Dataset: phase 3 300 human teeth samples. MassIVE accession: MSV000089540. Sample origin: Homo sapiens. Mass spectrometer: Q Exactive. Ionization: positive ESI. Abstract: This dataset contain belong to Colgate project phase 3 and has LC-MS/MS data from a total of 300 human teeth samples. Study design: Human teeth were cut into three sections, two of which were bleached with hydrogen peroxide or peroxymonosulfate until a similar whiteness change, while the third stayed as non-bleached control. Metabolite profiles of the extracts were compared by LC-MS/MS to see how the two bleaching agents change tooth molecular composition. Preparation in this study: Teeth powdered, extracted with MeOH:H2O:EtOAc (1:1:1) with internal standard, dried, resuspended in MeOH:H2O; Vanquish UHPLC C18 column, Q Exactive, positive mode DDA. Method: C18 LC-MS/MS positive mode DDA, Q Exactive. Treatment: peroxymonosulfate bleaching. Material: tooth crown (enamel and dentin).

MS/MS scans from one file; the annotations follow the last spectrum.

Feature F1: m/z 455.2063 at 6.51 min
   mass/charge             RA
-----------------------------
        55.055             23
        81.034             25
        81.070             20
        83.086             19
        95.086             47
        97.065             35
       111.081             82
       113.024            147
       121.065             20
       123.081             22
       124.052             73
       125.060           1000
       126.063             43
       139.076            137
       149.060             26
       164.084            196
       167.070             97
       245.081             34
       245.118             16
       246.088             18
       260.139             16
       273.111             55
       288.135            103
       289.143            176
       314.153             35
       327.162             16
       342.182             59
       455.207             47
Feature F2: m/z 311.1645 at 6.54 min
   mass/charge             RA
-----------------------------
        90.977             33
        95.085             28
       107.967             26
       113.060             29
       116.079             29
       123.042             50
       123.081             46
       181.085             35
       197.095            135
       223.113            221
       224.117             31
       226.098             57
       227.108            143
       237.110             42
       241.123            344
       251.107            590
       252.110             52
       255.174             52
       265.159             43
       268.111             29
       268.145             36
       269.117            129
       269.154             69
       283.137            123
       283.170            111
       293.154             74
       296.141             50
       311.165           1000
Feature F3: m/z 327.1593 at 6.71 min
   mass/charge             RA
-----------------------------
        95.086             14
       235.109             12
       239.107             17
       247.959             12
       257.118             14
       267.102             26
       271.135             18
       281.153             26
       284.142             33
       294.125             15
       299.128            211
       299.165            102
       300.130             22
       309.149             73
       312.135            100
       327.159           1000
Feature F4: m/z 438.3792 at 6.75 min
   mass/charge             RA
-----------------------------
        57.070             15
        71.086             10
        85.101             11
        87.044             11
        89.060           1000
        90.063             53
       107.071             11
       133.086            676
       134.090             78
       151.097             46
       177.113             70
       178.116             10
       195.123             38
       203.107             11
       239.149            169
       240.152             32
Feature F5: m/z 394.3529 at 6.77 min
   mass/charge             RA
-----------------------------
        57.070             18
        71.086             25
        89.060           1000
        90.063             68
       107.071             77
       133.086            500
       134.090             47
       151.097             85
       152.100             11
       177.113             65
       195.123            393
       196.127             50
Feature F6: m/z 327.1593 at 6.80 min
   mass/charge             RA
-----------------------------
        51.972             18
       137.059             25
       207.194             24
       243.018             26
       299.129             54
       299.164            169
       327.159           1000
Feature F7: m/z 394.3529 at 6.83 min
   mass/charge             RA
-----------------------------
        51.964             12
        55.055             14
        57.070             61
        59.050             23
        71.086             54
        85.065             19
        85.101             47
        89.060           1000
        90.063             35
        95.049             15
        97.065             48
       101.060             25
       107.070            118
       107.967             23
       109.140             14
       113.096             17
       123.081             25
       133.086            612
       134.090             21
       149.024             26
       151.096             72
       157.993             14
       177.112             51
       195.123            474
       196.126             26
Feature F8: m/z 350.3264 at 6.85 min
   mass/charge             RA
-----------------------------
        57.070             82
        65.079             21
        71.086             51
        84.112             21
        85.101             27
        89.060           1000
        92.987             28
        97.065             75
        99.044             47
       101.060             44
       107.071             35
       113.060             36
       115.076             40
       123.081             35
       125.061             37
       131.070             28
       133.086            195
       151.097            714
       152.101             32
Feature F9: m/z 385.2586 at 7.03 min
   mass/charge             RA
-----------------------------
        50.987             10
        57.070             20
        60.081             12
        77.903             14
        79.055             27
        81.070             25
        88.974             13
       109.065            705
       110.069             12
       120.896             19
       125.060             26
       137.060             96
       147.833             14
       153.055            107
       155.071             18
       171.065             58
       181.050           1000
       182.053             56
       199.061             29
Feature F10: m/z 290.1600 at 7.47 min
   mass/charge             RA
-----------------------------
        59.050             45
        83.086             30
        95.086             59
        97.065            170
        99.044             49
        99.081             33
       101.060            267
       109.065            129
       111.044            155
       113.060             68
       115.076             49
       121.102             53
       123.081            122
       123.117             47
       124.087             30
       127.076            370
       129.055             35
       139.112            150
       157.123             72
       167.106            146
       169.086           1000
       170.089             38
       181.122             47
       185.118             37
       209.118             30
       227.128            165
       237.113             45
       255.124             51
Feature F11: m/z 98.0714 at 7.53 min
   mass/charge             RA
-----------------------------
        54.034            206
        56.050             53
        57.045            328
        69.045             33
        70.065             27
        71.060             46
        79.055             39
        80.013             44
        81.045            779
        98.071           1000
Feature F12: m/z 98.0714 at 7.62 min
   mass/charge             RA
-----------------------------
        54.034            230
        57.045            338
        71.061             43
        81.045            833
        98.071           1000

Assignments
F1 (455.2063): Level 4: C26H31O7+.
Assigned peaks: 455.207 C26H31O7+ precursor | 289.143 C17H21O4+ | 288.135 C17H20O4+• | 167.070 C9H11O3+ | 164.084 C10H12O2+• | 139.076 C8H11O2+ | 125.060 C7H9O2+ | 113.024 C5H5O3+ | 111.081 C7H11O+ | 95.086 C7H11+
F2 (311.1645): The ion is C20H23O3+.
Assigned peaks: 311.165 C20H23O3+ precursor | 293.154 C20H21O2+ (loss of H2O) | 283.170 C19H23O2+ (loss of CO) | 269.154 C18H21O2+ (loss of C2H2O) | 269.117 C17H17O3+ (loss of C3H6) | 265.159 C19H21O+ (loss of CH2O2) | 255.174 C18H23O+ (loss of C2O2) | 251.107 C17H15O2+ (loss of C3H8O) | 241.123 C16H17O2+ (loss of C4H6O) | 227.108 C15H15O2+ (loss of C5H8O) | 223.113 C16H15O+ (loss of C4H8O2) | 113.060 C6H9O2+ | 95.085 C7H11+
F3 (327.1593): Likely formula C20H22O4 ([M+H]+, ion C20H23O4+).
Assigned peaks: 327.159 C20H23O4+ precursor | 309.149 C20H21O3+ (loss of H2O) | 299.165 C19H23O3+ (loss of CO) | 299.128 C18H19O4+ (loss of C2H4) | 284.142 C18H20O3+• | 281.153 C19H21O2+ (loss of CH2O2) | 267.102 C17H15O3+ (loss of C3H8O) | 257.118 C16H17O3+ (loss of C4H6O) | 239.107 C16H15O2+ (loss of C4H8O2) | 95.086 C7H11+
Ranked candidates for C20H22O4 [M+H]+: Uncinatone, CC1=C(C)C2=CC(=O)c3c(O)c4c(c(O)c3C2(C)CC1)OC(C)C4 0.11 | other 0.89
F4 (438.3792): Likely formula C23H48O6 ([M+NH4]+, ion C23H52NO6+). Class: Organooxygen compounds.
Assigned peaks: 239.149 C10H23O6+ | 151.097 C6H15O4+
Ranked candidates for C23H48O6 [M+NH4]+: 2-[2-[2-[2-(2-tridecoxyethoxy)ethoxy]ethoxy]ethoxy]ethanol, CCCCCCCCCCCCCOCCOCCOCCOCCOCCO 0.13 | CCCCCCCCCCCC(C)OCCOCCOCCOCCOCCO (in silico) 0.08 | CCCCCCCC(CCCCC)OCCOCCOCCOCCOCCO 0.03 | other 0.76
F5 (394.3529): Likely formula C21H44O5 ([M+NH4]+, ion C21H48NO5+). Class: Organooxygen compounds.
Assigned peaks: 195.123 C8H19O5+ | 151.097 C6H15O4+ | 107.071 C4H11O3+
Ranked candidates for C21H44O5 [M+NH4]+: 2-[2-[2-(2-tridecoxyethoxy)ethoxy]ethoxy]ethanol, CCCCCCCCCCCCCOCCOCCOCCOCCO 0.13 | 2-[2-[2-(2-tridecan-7-yloxyethoxy)ethoxy]ethoxy]ethanol, CCCCCCC(CCCCCC)OCCOCCOCCOCCO 0.06 | CCCCCCCCCCCC(C)OCCOCCOCCOCCO (in silico) 0.04 | other 0.77
F6 (327.1593): The ion is C20H23O4+.
Assigned peaks: 327.159 C20H23O4+ precursor | 299.164 C19H23O3+ (loss of CO) | 299.129 C18H19O4+ (loss of C2H4)
F7 (394.3529): Likely formula C21H44O5 ([M+NH4]+, ion C21H48NO5+). Class: Organooxygen compounds.
Assigned peaks: 195.123 C8H19O5+ | 151.096 C6H15O4+ | 107.070 C4H11O3+ | 97.065 C6H9O+ | 85.101 C6H13+ | 71.086 C5H11+ | 57.070 C4H9+
Ranked candidates for C21H44O5 [M+NH4]+: 2-[2-[2-(2-tridecoxyethoxy)ethoxy]ethoxy]ethanol, CCCCCCCCCCCCCOCCOCCOCCOCCO 0.13 | 2-[2-[2-(2-tridecan-7-yloxyethoxy)ethoxy]ethoxy]ethanol, CCCCCCC(CCCCCC)OCCOCCOCCOCCO 0.06 | CCCCCCCCCCCC(C)OCCOCCOCCOCCO (in silico) 0.04 | other 0.77
F8 (350.3264): Likely formula C19H40O4 ([M+NH4]+, ion C19H44NO4+). Class: Organooxygen compounds.
Assigned peaks: 151.097 C6H15O4+ | 101.060 C5H9O2+ | 99.044 C5H7O2+ | 97.065 C6H9O+ | 71.086 C5H11+ | 57.070 C4H9+
Ranked candidates for C19H40O4 [M+NH4]+: 2-[2-(2-tridecoxyethoxy)ethoxy]ethanol, CCCCCCCCCCCCCOCCOCCOCCO 0.50 | 2-[2-(2-tridecan-2-yloxyethoxy)ethoxy]ethanol, CCCCCCCCCCCC(C)OCCOCCOCCO 0.09 | other 0.41
F9 (385.2586): Likely formula C21H36O6 ([M+H]+, ion C21H37O6+).
Assigned peaks: 181.050 C9H9O4+ | 171.065 C8H11O4+ | 153.055 C8H9O3+ | 137.060 C8H9O2+ | 109.065 C7H9O+
Ranked candidates for C21H36O6 [M+H]+: tributyl cyclohexane-1,2,3-tricarboxylate, CCCCOC(=O)C1CCCC(C(=O)OCCCC)C1C(=O)OCCCC 0.22 | tributyl cyclohexane-1,2,4-tricarboxylate, CCCCOC(=O)C1CCC(C(=O)OCCCC)C(C(=O)OCCCC)C1 0.15 | tris(2-methylpropyl) cyclohexane-1,2,3-tricarboxylate, CC(C)COC(=O)C1CCCC(C(=O)OCC(C)C)C1C(=O)OCC(C)C 0.09 | tributyl cyclohexane-1,3,5-tricarboxylate, CCCCOC(=O)C1CC(C(=O)OCCCC)CC(C(=O)OCCCC)C1 0.06 | tris(2-methylpropyl) cyclohexane-1,2,4-tricarboxylate, CC(C)COC(=O)C1CCC(C(=O)OCC(C)C)C(C(=O)OCC(C)C)C1 0.06 | other 0.42
F10 (290.1600): Likely formula C13H20O6 ([M+NH4]+, ion C13H24NO6+).
Assigned peaks: 255.124 C13H19O5+ (loss of H2O + NH3) | 237.113 C13H17O4+ (loss of 2 H2O + NH3) | 227.128 C12H19O4+ (loss of CH5NO2) | 181.122 C11H17O2+ | 169.086 C9H13O3+ | 167.106 C10H15O2+ | 157.123 C9H17O2+ | 139.112 C9H15O+ | 127.076 C7H11O2+ | 123.117 C9H15+ | 121.102 C9H13+ | 115.076 C6H11O2+ | 113.060 C6H9O2+ | 111.044 C6H7O2+ | 109.065 C7H9O+ | 101.060 C5H9O2+ | 99.044 C5H7O2+ | 97.065 C6H9O+ | 95.086 C7H11+ | 59.050 C3H7O+
Ranked candidates for C13H20O6 [M+NH4]+: 6,8-dioxotridecanedioic acid, O=C(O)CCCCC(=O)CC(=O)CCCCC(=O)O 0.05 | CCC1CC(=O)OC(C)CC(=O)OC(C)CC(=O)O1 0.03 | CC(C)(CC(=O)CC(=O)CC(C)(C)C(=O)O)C(=O)O (in silico) 0.03 | other 0.89
F11 (98.0714): The ion is C4H8N3+.
Assigned peaks: 98.071 C4H8N3+ precursor | 81.045 C4H5N2+ (loss of NH3) | 71.060 C3H7N2+ (loss of HCN) | 69.045 C3H5N2+ (loss of CH3N) | 57.045 C2H5N2+ (loss of C2H3N) | 56.050 C3H6N+ (loss of CH2N2) | 54.034 C3H4N+ (loss of CH4N2)
F12 (98.0714): The ion is C4H8N3+.
Assigned peaks: 98.071 C4H8N3+ precursor | 81.045 C4H5N2+ (loss of NH3) | 71.061 C3H7N2+ (loss of HCN) | 57.045 C2H5N2+ (loss of C2H3N) | 54.034 C3H4N+ (loss of CH4N2)
